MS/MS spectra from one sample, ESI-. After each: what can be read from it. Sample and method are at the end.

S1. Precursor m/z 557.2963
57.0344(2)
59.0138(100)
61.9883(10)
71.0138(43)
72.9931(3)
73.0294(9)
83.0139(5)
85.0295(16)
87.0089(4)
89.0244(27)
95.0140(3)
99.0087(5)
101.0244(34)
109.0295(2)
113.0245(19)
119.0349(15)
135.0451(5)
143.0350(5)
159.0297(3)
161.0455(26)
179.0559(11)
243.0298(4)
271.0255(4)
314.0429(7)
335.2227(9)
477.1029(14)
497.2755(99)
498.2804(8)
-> The ion is C28H45O11-. (p = 0.96). CE 27.5.
Annotated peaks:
- 243.0298 C13H7O5-
- 179.0559 C6H11O6-
- 161.0455 C6H9O5-
- 143.0350 C6H7O4-
- 135.0451 C8H7O2-
- 119.0349 C4H7O4-
- 113.0245 C5H5O3-
- 101.0244 C4H5O3-
- 99.0087 C4H3O3-
- 89.0244 C3H5O3-
- 85.0295 C4H5O2-
- 83.0139 C4H3O2-
- 73.0294 C3H5O2-
- 71.0138 C3H3O2-
- 59.0138 C2H3O2-

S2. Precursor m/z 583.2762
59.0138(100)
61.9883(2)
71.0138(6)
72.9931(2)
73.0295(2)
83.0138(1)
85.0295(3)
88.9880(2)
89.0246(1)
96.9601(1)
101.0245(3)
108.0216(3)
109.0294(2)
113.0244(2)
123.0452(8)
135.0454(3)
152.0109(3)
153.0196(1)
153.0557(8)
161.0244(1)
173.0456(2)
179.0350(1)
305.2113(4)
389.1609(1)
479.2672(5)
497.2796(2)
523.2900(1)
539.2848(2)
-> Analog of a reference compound (C=C1C(OC2OC(CO)C(O)C(O)C2O)CC2C(C)(C)C(O)CCC2(C)C1CCC(C)=CCOC(=O)CC(=O)O); mass difference +13.9793, +O -H2. Likely C29H44O12, observed as [M-H]-. The link is tentative. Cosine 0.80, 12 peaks. CE 27.5.
Annotated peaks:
- 479.2672 C26H39O8- (loss of C3H4O4)
- 113.0244 C5H5O3-
- 101.0245 C4H5O3-
- 89.0246 C3H5O3-
- 85.0295 C4H5O2-
- 83.0138 C4H3O2-
- 73.0295 C3H5O2-
- 72.9931 C2HO3-
- 71.0138 C3H3O2-
- 59.0138 C2H3O2-

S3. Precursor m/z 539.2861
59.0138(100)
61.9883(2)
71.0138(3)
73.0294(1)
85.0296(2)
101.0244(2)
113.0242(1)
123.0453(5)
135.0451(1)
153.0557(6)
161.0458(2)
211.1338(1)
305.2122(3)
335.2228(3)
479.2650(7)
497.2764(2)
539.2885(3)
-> Likely formula C28H44O10 ([M-H]-, ion C28H43O10-). (p = 0.95). CE 27.5.
Annotated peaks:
- 539.2885 C28H43O10- precursor
- 153.0557 C8H9O3-
- 123.0453 C7H7O2-
- 59.0138 C2H3O2-

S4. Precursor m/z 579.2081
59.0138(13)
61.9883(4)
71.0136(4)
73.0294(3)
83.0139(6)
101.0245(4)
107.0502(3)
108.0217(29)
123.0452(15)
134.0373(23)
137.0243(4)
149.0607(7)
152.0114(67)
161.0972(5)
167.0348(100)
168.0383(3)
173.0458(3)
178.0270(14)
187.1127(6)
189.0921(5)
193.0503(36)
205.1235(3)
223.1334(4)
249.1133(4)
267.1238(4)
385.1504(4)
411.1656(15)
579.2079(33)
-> Likely formula C28H36O13 ([M-H]-, ion C28H35O13-). (p = 0.95). CE 27.5.
Annotated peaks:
- 579.2079 C28H35O13- precursor
- 249.1133 C14H17O4-
- 193.0503 C10H9O4-
- 189.0921 C12H13O2-
- 187.1127 C13H15O-
- 178.0270 C9H6O4-•
- 167.0348 C8H7O4-
- 161.0972 C11H13O-
- 152.0114 C7H4O4-•
- 149.0607 C9H9O2-
- 137.0243 C7H5O3-
- 134.0373 C8H6O2-•
- 123.0452 C7H7O2-
- 108.0217 C6H4O2-•
- 83.0139 C4H3O2-
- 71.0136 C3H3O2-
- 59.0138 C2H3O2-

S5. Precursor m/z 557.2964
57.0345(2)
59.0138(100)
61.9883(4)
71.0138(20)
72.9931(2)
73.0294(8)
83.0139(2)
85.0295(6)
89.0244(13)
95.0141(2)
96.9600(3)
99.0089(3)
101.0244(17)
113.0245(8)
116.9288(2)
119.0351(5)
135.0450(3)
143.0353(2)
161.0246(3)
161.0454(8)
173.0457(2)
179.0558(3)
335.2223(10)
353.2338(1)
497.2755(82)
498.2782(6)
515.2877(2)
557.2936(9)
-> The ion is C28H45O11-. (p = 1.00). CE 27.5.
Annotated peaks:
- 557.2936 C28H45O11- precursor
- 161.0454 C6H9O5-
- 119.0351 C4H7O4-
- 113.0245 C5H5O3-
- 101.0244 C4H5O3-
- 89.0244 C3H5O3-
- 85.0295 C4H5O2-
- 73.0294 C3H5O2-
- 71.0138 C3H3O2-
- 59.0138 C2H3O2-

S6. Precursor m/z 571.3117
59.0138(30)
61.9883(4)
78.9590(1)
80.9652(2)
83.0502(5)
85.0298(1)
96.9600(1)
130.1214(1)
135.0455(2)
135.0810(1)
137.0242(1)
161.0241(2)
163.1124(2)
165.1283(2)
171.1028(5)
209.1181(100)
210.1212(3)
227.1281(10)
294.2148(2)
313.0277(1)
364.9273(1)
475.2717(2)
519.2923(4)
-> The ion is C29H47O11-. (p = 0.97). CE 27.5.
Annotated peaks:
- 209.1181 C12H17O3-
- 171.1028 C9H15O3-
- 83.0502 C5H7O-
- 59.0138 C2H3O2-

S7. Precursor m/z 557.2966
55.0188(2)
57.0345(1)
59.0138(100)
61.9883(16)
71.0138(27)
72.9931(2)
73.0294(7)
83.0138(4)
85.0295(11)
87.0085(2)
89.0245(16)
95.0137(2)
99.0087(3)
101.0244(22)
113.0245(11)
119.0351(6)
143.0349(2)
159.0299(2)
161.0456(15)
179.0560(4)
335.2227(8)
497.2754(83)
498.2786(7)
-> The ion is C28H45O11-. (p = 0.96). CE 27.5.
Annotated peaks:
- 179.0560 C6H11O6-
- 161.0456 C6H9O5-
- 119.0351 C4H7O4-
- 113.0245 C5H5O3-
- 101.0244 C4H5O3-
- 89.0245 C3H5O3-
- 85.0295 C4H5O2-
- 73.0294 C3H5O2-
- 71.0138 C3H3O2-
- 59.0138 C2H3O2-

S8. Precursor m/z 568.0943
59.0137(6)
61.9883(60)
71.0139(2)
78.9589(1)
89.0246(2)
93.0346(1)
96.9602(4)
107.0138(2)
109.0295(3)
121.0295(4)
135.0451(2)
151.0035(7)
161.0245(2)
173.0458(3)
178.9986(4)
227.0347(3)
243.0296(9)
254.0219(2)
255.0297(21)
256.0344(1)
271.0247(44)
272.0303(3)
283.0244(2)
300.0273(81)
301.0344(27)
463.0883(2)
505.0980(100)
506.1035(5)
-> Unknown. CE 27.5.

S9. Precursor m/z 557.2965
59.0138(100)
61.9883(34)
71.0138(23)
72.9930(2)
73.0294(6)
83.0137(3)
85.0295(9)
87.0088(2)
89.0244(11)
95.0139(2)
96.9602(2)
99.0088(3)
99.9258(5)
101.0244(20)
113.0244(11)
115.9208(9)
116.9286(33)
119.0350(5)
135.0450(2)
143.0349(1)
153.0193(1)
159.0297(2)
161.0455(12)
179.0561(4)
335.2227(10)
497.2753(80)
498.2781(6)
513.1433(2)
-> The ion is C28H45O11-. (p = 0.96). CE 27.5.
Annotated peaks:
- 161.0455 C6H9O5-
- 119.0350 C4H7O4-
- 113.0244 C5H5O3-
- 101.0244 C4H5O3-
- 89.0244 C3H5O3-
- 85.0295 C4H5O2-
- 73.0294 C3H5O2-
- 71.0138 C3H3O2-
- 59.0138 C2H3O2-

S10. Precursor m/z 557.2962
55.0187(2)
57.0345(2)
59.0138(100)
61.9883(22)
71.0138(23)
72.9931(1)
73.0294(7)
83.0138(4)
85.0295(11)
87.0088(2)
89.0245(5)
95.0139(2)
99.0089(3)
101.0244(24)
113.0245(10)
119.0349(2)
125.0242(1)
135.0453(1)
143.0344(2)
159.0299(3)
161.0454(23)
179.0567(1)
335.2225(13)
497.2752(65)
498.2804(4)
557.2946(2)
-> The ion is C28H45O11-. (p = 0.96). CE 27.5.
Annotated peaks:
- 557.2946 C28H45O11- precursor
- 161.0454 C6H9O5-
- 113.0245 C5H5O3-
- 101.0244 C4H5O3-
- 89.0245 C3H5O3-
- 85.0295 C4H5O2-
- 83.0138 C4H3O2-
- 73.0294 C3H5O2-
- 71.0138 C3H3O2-
- 59.0138 C2H3O2-

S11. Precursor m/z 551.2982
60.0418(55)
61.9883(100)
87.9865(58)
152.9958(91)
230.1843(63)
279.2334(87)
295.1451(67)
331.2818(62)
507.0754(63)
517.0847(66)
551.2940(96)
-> Not annotated. CE 27.5.

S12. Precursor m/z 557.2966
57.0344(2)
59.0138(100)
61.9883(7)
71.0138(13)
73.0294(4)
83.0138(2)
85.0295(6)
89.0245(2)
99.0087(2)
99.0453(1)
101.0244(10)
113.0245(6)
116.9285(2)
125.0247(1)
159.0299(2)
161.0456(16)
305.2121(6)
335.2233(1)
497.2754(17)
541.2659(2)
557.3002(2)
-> The ion is C28H45O11-. (p = 0.96). CE 27.5.
Annotated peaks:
- 557.3002 C28H45O11- precursor
- 161.0456 C6H9O5-
- 113.0245 C5H5O3-
- 101.0244 C4H5O3-
- 85.0295 C4H5O2-
- 73.0294 C3H5O2-
- 71.0138 C3H3O2-
- 59.0138 C2H3O2-

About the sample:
Source given for the study: Canna indica
Instrument: Q Exactive
Title: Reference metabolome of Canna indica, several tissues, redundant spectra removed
